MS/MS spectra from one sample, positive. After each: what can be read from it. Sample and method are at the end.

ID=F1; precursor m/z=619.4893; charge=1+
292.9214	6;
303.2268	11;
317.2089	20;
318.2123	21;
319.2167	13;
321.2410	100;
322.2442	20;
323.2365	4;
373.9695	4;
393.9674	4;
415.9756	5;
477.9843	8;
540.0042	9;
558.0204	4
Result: Ion formula C36H68NaO6+; adduct and structure open. tR 430 s.

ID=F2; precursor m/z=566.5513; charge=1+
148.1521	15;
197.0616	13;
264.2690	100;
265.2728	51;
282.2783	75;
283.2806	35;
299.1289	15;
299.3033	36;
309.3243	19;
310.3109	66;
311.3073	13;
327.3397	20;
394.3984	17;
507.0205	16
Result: Cer 18:1;O2/18:0, C36H71NO3, [M+H]+; ceramide by its class-specific fragments. Double-bond positions are not determined. tR 604 s.
Peaks: 310.3109 C20H40NO+; 282.2783 C18H36NO+; 264.2690 C18H34N+

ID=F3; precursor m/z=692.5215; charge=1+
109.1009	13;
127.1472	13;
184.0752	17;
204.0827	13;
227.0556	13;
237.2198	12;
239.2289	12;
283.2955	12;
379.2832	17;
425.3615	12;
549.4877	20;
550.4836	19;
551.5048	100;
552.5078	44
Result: Ion formula C37H75NO8P+; adduct and structure open. tR 518 s.
Peaks: 551.5048 C35H67O4+; 550.4836 C34H64NO4+; 549.4877 C35H65O4+; 425.3615 C26H49O4+; 379.2832 C23H39O4+; 237.2198 C16H29O+; 184.0752 C12H10NO+; 127.1472 C9H19+; 109.1009 C8H13+

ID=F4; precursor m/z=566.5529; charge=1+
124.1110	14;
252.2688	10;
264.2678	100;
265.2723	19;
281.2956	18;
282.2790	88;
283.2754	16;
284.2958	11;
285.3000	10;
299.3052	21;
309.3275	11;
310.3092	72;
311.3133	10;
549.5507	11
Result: Fragments are those of a ceramide. Mass fits Cer 18:1;O2/18:0, C36H71NO3, as [M+H]+. tR 660 s.
Peaks: 310.3092 C20H40NO+; 284.2958 C18H38NO+; 282.2790 C18H36NO+; 264.2678 C18H34N+; 252.2688 C17H34N+; 124.1110 C8H14N+

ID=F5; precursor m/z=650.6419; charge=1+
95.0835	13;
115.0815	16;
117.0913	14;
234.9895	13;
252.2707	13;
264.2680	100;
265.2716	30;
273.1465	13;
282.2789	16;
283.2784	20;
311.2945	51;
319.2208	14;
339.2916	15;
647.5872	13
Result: Cer 18:1;O2/24:0, C42H83NO3, [M+H]+; ceramide by its class-specific fragments. tR 572 s.
Peaks: 311.2945 C20H39O2+; 282.2789 C18H36NO+; 264.2680 C18H34N+; 252.2707 C17H34N+; 117.0913 C6H13O2+

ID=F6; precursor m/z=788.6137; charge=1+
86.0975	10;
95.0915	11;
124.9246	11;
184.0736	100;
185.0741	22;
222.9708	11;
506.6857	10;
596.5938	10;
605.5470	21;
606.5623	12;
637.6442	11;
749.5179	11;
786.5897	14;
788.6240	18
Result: Level 3: PC 36:1 | C44H86NO8P | [M+H]+. Only the total of carbons and double bonds is known. tR 801 s.
Peaks: 788.6240 C44H87NO8P+ precursor; 184.0736 C5H15NO4P+; 86.0975 C5H12N+

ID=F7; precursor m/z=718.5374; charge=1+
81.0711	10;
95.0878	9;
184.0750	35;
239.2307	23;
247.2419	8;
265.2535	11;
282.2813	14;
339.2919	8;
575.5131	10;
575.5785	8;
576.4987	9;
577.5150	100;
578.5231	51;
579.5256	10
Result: Ion formula C39H77NO8P+; adduct and structure open. Likely class: Glycerophospholipids. tR 477 s.
Peaks: 578.5231 C33H73NO4P+; 576.4987 C36H66NO4+; 575.5131 C34H72O4P+; 282.2813 C18H36NO+; 265.2535 C18H33O+; 247.2419 C18H31+; 184.0750 C12H10NO+; 81.0711 C6H9+

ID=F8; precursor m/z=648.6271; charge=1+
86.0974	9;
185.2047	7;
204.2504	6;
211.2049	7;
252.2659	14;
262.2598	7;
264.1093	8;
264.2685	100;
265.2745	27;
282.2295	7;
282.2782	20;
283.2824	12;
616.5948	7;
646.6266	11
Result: Fragments are those of a ceramide. Mass fits Cer 18:1;O2/24:1, C42H81NO3, as [M+H]+. tR 770 s.
Peaks: 282.2782 C18H36NO+; 264.2685 C18H34N+; 211.2049 C14H27O+

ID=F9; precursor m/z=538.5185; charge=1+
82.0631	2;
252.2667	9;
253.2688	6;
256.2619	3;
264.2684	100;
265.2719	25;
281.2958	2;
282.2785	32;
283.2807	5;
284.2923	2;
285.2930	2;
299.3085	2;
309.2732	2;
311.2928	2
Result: Level 3: Cer 18:1;O2/16:0 | C34H67NO3 | [M+H]+. Double-bond positions are not determined. tR 751 s.
Peaks: 282.2785 C18H36NO+; 264.2684 C18H34N+; 252.2667 C17H34N+

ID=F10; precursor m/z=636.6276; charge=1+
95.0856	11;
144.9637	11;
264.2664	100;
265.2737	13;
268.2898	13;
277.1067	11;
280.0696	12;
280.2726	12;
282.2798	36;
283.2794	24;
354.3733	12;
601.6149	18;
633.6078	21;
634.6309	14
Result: Level 3: Cer 18:1;O2/23:0 | C41H81NO3 | [M+H]+. tR 640 s.
Peaks: 354.3733 C23H48NO+; 282.2798 C18H36NO+; 264.2664 C18H34N+; 95.0856 C7H11+

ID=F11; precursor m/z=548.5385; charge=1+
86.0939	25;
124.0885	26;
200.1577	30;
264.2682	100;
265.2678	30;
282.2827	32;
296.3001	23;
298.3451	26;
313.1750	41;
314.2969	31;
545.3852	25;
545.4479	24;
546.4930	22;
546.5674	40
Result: Lipid: Cer 18:1;O2/18:0 (C36H71NO3, [M+H-H2O]+). tR 667 s.
Peaks: 298.3451 C20H44N+; 264.2682 C18H34N+

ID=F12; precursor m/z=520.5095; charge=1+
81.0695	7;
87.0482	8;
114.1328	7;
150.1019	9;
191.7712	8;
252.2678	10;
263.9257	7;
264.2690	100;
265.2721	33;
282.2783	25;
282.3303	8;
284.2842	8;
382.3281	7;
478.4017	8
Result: Lipid: Cer 18:1;O2/16:0 (C34H67NO3, [M+H-H2O]+). tR 754 s.
Peaks: 282.2783 C18H36NO+; 264.2690 C18H34N+; 252.2678 C17H34N+; 81.0695 C6H9+

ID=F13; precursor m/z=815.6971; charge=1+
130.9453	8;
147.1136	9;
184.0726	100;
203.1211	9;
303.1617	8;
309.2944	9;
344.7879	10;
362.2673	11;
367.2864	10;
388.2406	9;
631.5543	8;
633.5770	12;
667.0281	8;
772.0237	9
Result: Lipid: SM 42:1;O2 (C47H95N2O6P, [M+H]+). tR 453 s.
Peaks: 631.5543 C36H76N2O4P+; 362.2673 C22H36NO3+; 184.0726 C5H15NO4P+; 147.1136 C6H15N2O2+

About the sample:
Species named by the depositors: Homo sapiens
Acquired on: maXis
Preparation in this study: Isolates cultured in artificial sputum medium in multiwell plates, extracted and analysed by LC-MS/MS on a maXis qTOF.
Material: culture
Medium: artificial sputum medium
Title: CF Strains ASM Media
